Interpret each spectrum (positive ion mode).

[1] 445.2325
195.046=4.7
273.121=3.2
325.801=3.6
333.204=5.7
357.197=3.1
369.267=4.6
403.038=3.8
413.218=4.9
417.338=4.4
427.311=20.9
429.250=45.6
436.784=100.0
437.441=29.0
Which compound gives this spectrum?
No annotation. tR 5.5 min.

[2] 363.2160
97.064=6.2 C6H9O+
121.065=34.4 C8H9O+
123.080=4.8 C8H11O+
135.080=7.4 C9H11O+
145.101=7.5 C11H13+
147.117=6.3 C11H15+
161.096=6.4 C11H13O+
163.112=93.8 C11H15O+
171.117=8.5 C13H15+
173.096=4.9 C12H13O+
187.111=5.7 C13H15O+
239.143=6.0
241.159=5.5 C17H21O+
249.163=5.8 C19H21+
251.143=5.7 C18H19O+
267.174=36.5 C19H23O+ (loss of C2H8O4)
269.189=8.6 C19H25O+ (loss of C2H6O4)
279.174=4.7 C20H23O+ (loss of CH8O4)
281.189=5.9 C20H25O+ (loss of CH6O4)
285.184=27.1 C19H25O2+ (loss of C2H6O3)
288.191=5.4
291.174=7.9 C21H23O+ (loss of H8O4)
297.184=11.1 C20H25O2+ (loss of CH6O3)
301.179=6.8
309.184=22.0 C21H25O2+ (loss of 3 H2O)
327.195=32.3 C21H27O3+ (loss of 2 H2O)
345.205=32.3 C21H29O4+ (loss of H2O)
363.216=100.0 C21H31O5+ (precursor)
Identity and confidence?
C21H30O5, [M+H]+: Hydrocortisone or an isomer (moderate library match). CC12CCC(=O)C=C1CCC1C2C(O)CC2(C)C1CCC2(O)C(=O)CO. Compound class: Lipids and lipid-like molecules / Steroids and steroid derivatives. tR 4.6 min.

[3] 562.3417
102.067=11.3
103.039=87.3 C4H7O3+
103.075=5.4 C5H11O2+
113.060=4.2 C6H9O2+
117.054=3.4
117.091=5.1 C6H13O2+
124.080=7.4
131.070=14.4 C6H11O3+
133.086=100.0 C6H13O3+
146.094=4.0
147.065=20.4 C6H11O4+
155.099=4.8
161.044=4.1 C6H9O5+
163.096=5.0 C7H15O4+
175.096=10.5 C8H15O4+
177.112=36.1 C8H17O4+
191.091=9.1 C8H15O5+
199.125=3.6
207.123=5.0 C9H19O5+
219.123=3.3
221.138=7.6 C10H21O5+
235.117=7.6 C10H19O6+
562.341=3.0 C24H52NO13+ (precursor)
What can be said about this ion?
C24H52NO13+; most likely C24H48O13 as [M+NH4]+. No structure assigned. tR 2.9 min.

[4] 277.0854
183.044=36.3 C12H7O2+ (loss of C6H6O)
184.052=100.0 C12H8O2+•
217.097=8.9
231.080=4.1 C17H11O+ (loss of CH2O2)
249.090=11.6 C17H13O2+ (loss of CO)
259.075=9.8 C18H11O2+ (loss of H2O)
277.085=90.9 C18H13O3+ (precursor)
Annotation?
Composition C18H13O3+; not identified further. tR 4.9 min.

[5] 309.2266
99.080=4.7 C6H11O+
115.075=3.6
117.091=100.0 C6H13O2+
175.133=18.8 C9H19O3+
193.143=3.6
222.091=4.3
277.059=3.6
291.123=3.1
Annotation?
C15H33O6+; most likely C15H32O6 as [M+H]+. No structure assigned. Likely class: Organooxygen compounds. tR 4.6 min.
Candidates for C15H32O6 [M+H]+, with the chance of each: PPG (5), CC(O)COC(C)COC(C)COC(C)COC(C)CO 0.20 | OCCCOCCCOCCCOCCCOCCCO 0.10 | CC(O)COCC(C)OC(C)COCC(C)OC(C)CO 0.08 | CC(O)COC(C)COCC(C)OCC(C)OCC(C)O 0.05 | CC(O)COCC(C)OCC(C)OCC(C)OCC(C)O (in silico) 0.03 | not listed 0.54

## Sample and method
Source: Papio anubis
Instrument: LTQ Orbitrap Velos (Thermo Scientific)
Study design: Study of how moderate maternal nutrient restriction causing intrauterine growth restriction affects fetal baboon cardiac tissue. Lipidomics of fetal heart tissue was done, with fetuses from control-fed or 70% diet-restricted mothers.
Material: fetal cardiac tissue
Project: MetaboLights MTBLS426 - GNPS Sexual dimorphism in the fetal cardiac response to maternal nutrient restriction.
Keywords: Papio anubis
Accession: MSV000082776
